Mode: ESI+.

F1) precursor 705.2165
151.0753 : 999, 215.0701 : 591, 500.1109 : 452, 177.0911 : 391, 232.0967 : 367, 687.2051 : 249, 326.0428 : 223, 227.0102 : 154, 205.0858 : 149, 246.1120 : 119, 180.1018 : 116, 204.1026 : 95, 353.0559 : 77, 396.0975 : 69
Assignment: Not annotated. Retention time: 535 s.

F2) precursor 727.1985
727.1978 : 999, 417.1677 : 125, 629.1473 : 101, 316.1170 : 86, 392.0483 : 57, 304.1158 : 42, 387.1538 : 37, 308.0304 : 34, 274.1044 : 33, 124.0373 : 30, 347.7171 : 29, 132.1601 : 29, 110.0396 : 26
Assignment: Unassigned. Retention time: 535 s.

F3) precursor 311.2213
293.2110 : 999 "C18H29O3+", 275.2004 : 632 "C18H27O2+", 163.1116 : 430 "C11H15O+", 81.0705 : 429 "C6H9+", 125.0962 : 333 "C8H13O+", 97.1016 : 319 "C7H13+", 107.0859 : 318 "C8H11+", 133.1013 : 316 "C10H13+", 105.0701 : 295 "C8H9+", 83.0861 : 293 "C6H11+", 145.1011 : 293 "C11H13+", 95.0496 : 290 "C6H7O+", 131.0857 : 287 "C10H11+", 93.0703 : 282 "C7H9+"
Assignment: Ion formula C18H31O4+; adduct and structure open. Retention time: 535 s.

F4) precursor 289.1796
289.1797 : 999 "C18H25O3+ precursor", 109.0651 : 607 "C7H9O+", 159.0804 : 324 "C11H11O+", 271.1691 : 257 "C18H23O2+", 135.0805 : 254 "C9H11O+", 91.0547 : 133 "C7H7+", 161.0960 : 127 "C11H13O+", 233.1534 : 124 "C15H21O2+", 119.0857 : 119 "C9H11+", 215.1428 : 119 "C15H19O+", 113.0600 : 113 "C6H9O2+", 81.0705 : 111 "C6H9+", 131.0857 : 106 "C10H11+", 147.0805 : 105 "C10H11O+"
Assignment: Ion formula C18H25O3+; adduct and structure open. Retention time: 536 s.

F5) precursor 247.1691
247.1692 : 999 "C16H23O2+ precursor", 187.1481 : 575 "C14H19+", 229.1586 : 358 "C16H21O+", 145.1012 : 351 "C11H13+", 119.0857 : 316 "C9H11+", 91.0548 : 308 "C7H7+", 131.0857 : 306 "C10H11+", 211.1481 : 290 "C16H19+", 169.1012 : 280 "C13H13+", 133.1013 : 276 "C10H13+", 105.0703 : 231 "C8H9+", 124.0871 : 228, 95.0860 : 208 "C7H11+", 117.0701 : 188 "C9H9+"
Assignment: Ion formula C16H23O2+; adduct and structure open. Retention time: 536 s.

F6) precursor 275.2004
275.2005 : 999 "C18H27O2+ precursor", 119.0858 : 297 "C9H11+", 105.0702 : 275 "C8H9+", 133.1013 : 274 "C10H13+", 147.1168 : 223 "C11H15+", 91.0547 : 199 "C7H7+", 159.1168 : 154 "C12H15+", 145.1012 : 149 "C11H13+", 257.1900 : 147 "C18H25O+", 131.0856 : 139 "C10H11+", 81.0705 : 116 "C6H9+", 161.1326 : 98 "C12H17+", 93.0704 : 90 "C7H9+", 247.0948 : 89
Assignment: Ion formula C18H27O2+; adduct and structure open. Class: Fatty Acyls. Retention time: 538 s.

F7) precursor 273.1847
273.1848 : 999 "C18H25O2+ precursor", 131.0857 : 361 "C10H11+", 145.1013 : 337 "C11H13+", 171.1170 : 271 "C13H15+", 157.1012 : 244 "C12H13+", 117.0702 : 242 "C9H9+", 255.1744 : 226 "C18H23O+", 159.1170 : 203 "C12H15+", 105.0703 : 163 "C8H9+", 143.0856 : 158 "C11H11+", 129.0699 : 147 "C10H9+", 119.0858 : 144 "C9H11+", 237.1638 : 137 "C18H21+", 91.0547 : 137 "C7H7+"
Assignment: Ion formula C18H25O2+; adduct and structure open. Retention time: 538 s.

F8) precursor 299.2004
299.2006 : 999 "C20H27O2+ precursor", 281.1899 : 281 "C20H25O+", 143.0855 : 272 "C11H11+", 171.1168 : 253 "C13H15+", 129.0700 : 247 "C10H9+", 157.1013 : 242 "C12H13+", 131.0856 : 206 "C10H11+", 185.1324 : 199 "C14H17+", 117.0701 : 197 "C9H9+", 145.1012 : 181 "C11H13+", 95.0860 : 179 "C7H11+", 91.0547 : 177 "C7H7+", 263.1794 : 174 "C20H23+", 119.0858 : 168 "C9H11+"
Assignment: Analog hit: FA 20:5;O | [M+H-H2O]+ | delta -2.0157 | -H2. Ion formula C20H27O2+. The scaffold is a hypothesis. Retention time: 539 s.

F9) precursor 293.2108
275.2004 : 999 "C18H27O2+", 293.2116 : 663 "C18H29O3+ precursor", 107.0858 : 569 "C8H11+", 93.0703 : 465 "C7H9+", 81.0704 : 446 "C6H9+", 105.0702 : 374 "C8H9+", 133.1013 : 356 "C10H13+", 95.0860 : 347 "C7H11+", 79.0548 : 327 "C6H7+", 109.0651 : 324 "C7H9O+", 119.0858 : 324 "C9H11+", 159.1168 : 282 "C12H15+", 147.1168 : 280 "C11H15+", 91.0547 : 259 "C7H7+"
Assignment: Likely formula C18H28O3 ([M+H]+, ion C18H29O3+). Retention time: 541 s.
Possible structures for C18H28O3 [M+H]+ (probability): FA 18:4+1O, CCC=CCC1C(=O)C=CC1CCCCCCCC(=O)O 7%; other 93%

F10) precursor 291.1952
109.1015 : 999 "C8H13+", 291.1949 : 345 "C18H27O3+ precursor", 81.0705 : 268 "C6H9+", 273.1847 : 259 "C18H25O2+", 93.0703 : 206 "C7H9+", 119.0857 : 205 "C9H11+", 91.0547 : 196 "C7H7+", 95.0860 : 180 "C7H11+", 157.1011 : 175 "C12H13+", 79.0548 : 174 "C6H7+", 105.0703 : 172 "C8H9+", 107.0859 : 157 "C8H11+", 131.0856 : 154 "C10H11+", 133.1013 : 151 "C10H13+"
Assignment: Level 3: related to the [M+H-H2O]+ ion of FA 18:4+1O, CCC=CCC1C(=O)C=CC1CCCCCCCC(=O)O, with +O (+15.9949 Da). Ion formula C18H27O3+. The scaffold is a hypothesis. Retention time: 542 s.

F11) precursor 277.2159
277.2161 : 999 "C18H29O2+ precursor", 93.0704 : 602 "C7H9+", 135.1169 : 573 "C10H15+", 121.1014 : 542, 107.0858 : 493 "C8H11+", 95.0860 : 417 "C7H11+", 149.0234 : 378, 81.0705 : 356 "C6H9+", 79.0549 : 335 "C6H7+", 149.1324 : 304 "C11H17+", 109.1015 : 207 "C8H13+", 91.0547 : 204 "C7H7+", 105.0701 : 197 "C8H9+", 119.0858 : 191 "C9H11+"
Assignment: Ion formula C18H29O2+; adduct and structure open. Retention time: 544 s.

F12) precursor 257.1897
257.1898 : 999 "C18H25O+ precursor", 121.1013 : 760, 199.1481 : 401 "C15H19+", 135.0805 : 292 "C9H11O+", 173.1325 : 248 "C13H17+", 157.1011 : 210 "C12H13+", 145.1011 : 184 "C11H13+", 119.0857 : 182 "C9H11+", 239.1796 : 173 "C18H23+", 213.1637 : 157 "C16H21+", 93.0703 : 157 "C7H9+", 107.0859 : 153 "C8H11+", 159.1168 : 148 "C12H15+", 143.0856 : 147 "C11H11+"
Assignment: Ion formula C18H25O+; adduct and structure open. Class: Prenol lipids. Retention time: 544 s.

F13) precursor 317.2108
81.0704 : 999 "C6H9+", 151.1117 : 934 "C10H15O+", 317.2112 : 663 "C20H29O3+ precursor", 91.0547 : 616 "C7H7+", 81.0340 : 606 "C5H5O+", 117.0700 : 568 "C9H9+", 119.0857 : 525 "C9H11+", 125.0962 : 500 "C8H13O+", 105.0702 : 490 "C8H9+", 93.0703 : 472 "C7H9+", 145.1010 : 446 "C11H13+", 79.0548 : 442 "C6H7+", 131.0855 : 430 "C10H11+", 143.0855 : 388 "C11H11+"
Assignment: Ion formula C20H29O3+; adduct and structure open. Retention time: 545 s.

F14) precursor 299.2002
299.2000 : 999 "C20H27O2+ precursor", 143.0855 : 260 "C11H11+", 281.1895 : 254 "C20H25O+", 157.1011 : 252 "C12H13+", 171.1168 : 250 "C13H15+", 131.0856 : 210 "C10H11+", 129.0700 : 209 "C10H9+", 145.1011 : 200 "C11H13+", 119.0857 : 190 "C9H11+", 185.1322 : 178 "C14H17+", 263.1793 : 172 "C20H23+", 91.0547 : 164 "C7H7+", 117.0699 : 158 "C9H9+", 133.1012 : 153 "C10H13+"
Assignment: Ion formula C20H27O2+; adduct and structure open. Retention time: 546 s.

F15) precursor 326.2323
119.0856 : 999 "C9H11+", 91.0547 : 924 "C7H7+", 81.0704 : 696 "C6H9+", 121.1013 : 688, 79.0548 : 629 "C6H7+", 133.1013 : 619 "C10H13+", 117.0701 : 578 "C9H9+", 93.0704 : 569 "C7H9+", 105.0702 : 507 "C8H9+", 131.0855 : 496 "C10H11+", 161.0961 : 496 "C11H13O+", 179.1067 : 409 "C11H15O2+", 145.1012 : 370 "C11H13+", 143.0855 : 365 "C11H11+"
Assignment: Ion formula C18H32NO4+; adduct and structure open. Retention time: 547 s.

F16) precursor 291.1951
291.1952 : 999 "C18H27O3+ precursor", 81.0705 : 726 "C6H9+", 273.1848 : 481 "C18H25O2+", 109.1015 : 451 "C8H13+", 119.0858 : 395 "C9H11+", 91.0547 : 394 "C7H7+", 105.0703 : 350 "C8H9+", 93.0704 : 349 "C7H9+", 131.0856 : 346 "C10H11+", 145.1012 : 341 "C11H13+", 171.1167 : 338 "C13H15+", 95.0860 : 335 "C7H11+", 107.0859 : 330 "C8H11+", 133.1013 : 301 "C10H13+"
Assignment: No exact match. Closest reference: FA 18:4+1O, CCC=CCC1C(=O)C=CC1CCCCCCCC(=O)O ([M+H-H2O]+ 275.2006), shifted by +15.9949 (+O). That gives C18H27O3+. Likely change: an extra oxygen (hydroxylated or oxidized form). The formula is firmer than the structure. Retention time: 548 s.

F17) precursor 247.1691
247.1691 : 999 "C16H23O2+ precursor", 187.1481 : 724 "C14H19+", 133.1012 : 629 "C10H13+", 169.1012 : 629 "C13H13+", 211.1481 : 599 "C16H19+", 145.1012 : 519 "C11H13+", 229.1587 : 471 "C16H21O+", 131.0856 : 443 "C10H11+", 91.0547 : 407 "C7H7+", 124.0870 : 400, 119.0857 : 357 "C9H11+", 105.0702 : 356 "C8H9+", 185.1325 : 326 "C14H17+", 187.1119 : 322 "C13H15O+"
Assignment: Ion formula C16H23O2+; adduct and structure open. Retention time: 548 s.

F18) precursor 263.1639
189.1273 : 999 "C13H17O+", 171.1167 : 871 "C13H15+", 131.0856 : 780 "C10H11+", 129.0700 : 629 "C10H9+", 145.1012 : 551 "C11H13+", 109.0651 : 533 "C7H9O+", 91.0547 : 468 "C7H7+", 173.0960 : 430 "C12H13O+", 143.0855 : 418 "C11H11+", 191.1066 : 413 "C12H15O2+", 147.0804 : 404 "C10H11O+", 105.0702 : 399 "C8H9+", 93.0704 : 350 "C7H9+", 119.0857 : 322 "C9H11+"
Assignment: Ion formula C16H23O3+; adduct and structure open. Retention time: 548 s.
Possible structures for C16H24O4 [M+H-H2O]+ (probability): CCC(=O)C=CC1CCC(O)C1CC=CCCC(=O)O 10%; other 90%

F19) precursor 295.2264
277.2160 : 999 "C18H29O2+", 81.0704 : 791 "C6H9+", 95.0860 : 692 "C7H11+", 151.1117 : 635 "C10H15O+", 147.1168 : 619 "C11H15+", 93.0703 : 580 "C7H9+", 121.1013 : 483, 107.0858 : 458 "C8H11+", 99.0808 : 431 "C6H11O+", 125.0961 : 420 "C8H13O+", 135.1169 : 410 "C10H15+", 79.0548 : 396 "C6H7+", 163.1117 : 386 "C11H15O+", 161.1324 : 383 "C12H17+"
Assignment: Ion formula C18H31O3+; adduct and structure open. Class: Fatty Acyls. Retention time: 549 s.

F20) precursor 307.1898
111.0443 : 999 "C6H7O2+", 307.1873 : 732 "C18H27O4+ precursor", 83.0497 : 629 "C5H7O+", 289.1794 : 447 "C18H25O3+", 81.0704 : 235 "C6H9+", 93.0704 : 215 "C7H9+", 113.0600 : 205, 161.0960 : 202 "C11H13O+", 261.1847 : 196 "C17H25O2+", 119.0857 : 192 "C9H11+", 105.0702 : 192 "C8H9+", 147.0803 : 179 "C10H11O+", 107.0858 : 171 "C8H11+", 91.0547 : 169 "C7H7+"
Assignment: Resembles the [M+H-2H2O]+ spectrum of FA 18:2;O3 (m/z 293.2111); the precursor differs by +O -H2. Ion formula C18H27O4+. Treat the relationship as a lead only. Retention time: 550 s.

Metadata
Source given for the study: environmental samples
Acquired on: Q Exactive
Study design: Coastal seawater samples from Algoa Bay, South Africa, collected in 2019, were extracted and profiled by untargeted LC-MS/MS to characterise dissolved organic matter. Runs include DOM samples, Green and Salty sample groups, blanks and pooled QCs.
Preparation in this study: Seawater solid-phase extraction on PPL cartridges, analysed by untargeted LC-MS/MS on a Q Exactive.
Material: coastal sea water DOM
Extract: PPL solid-phase extraction
Dataset: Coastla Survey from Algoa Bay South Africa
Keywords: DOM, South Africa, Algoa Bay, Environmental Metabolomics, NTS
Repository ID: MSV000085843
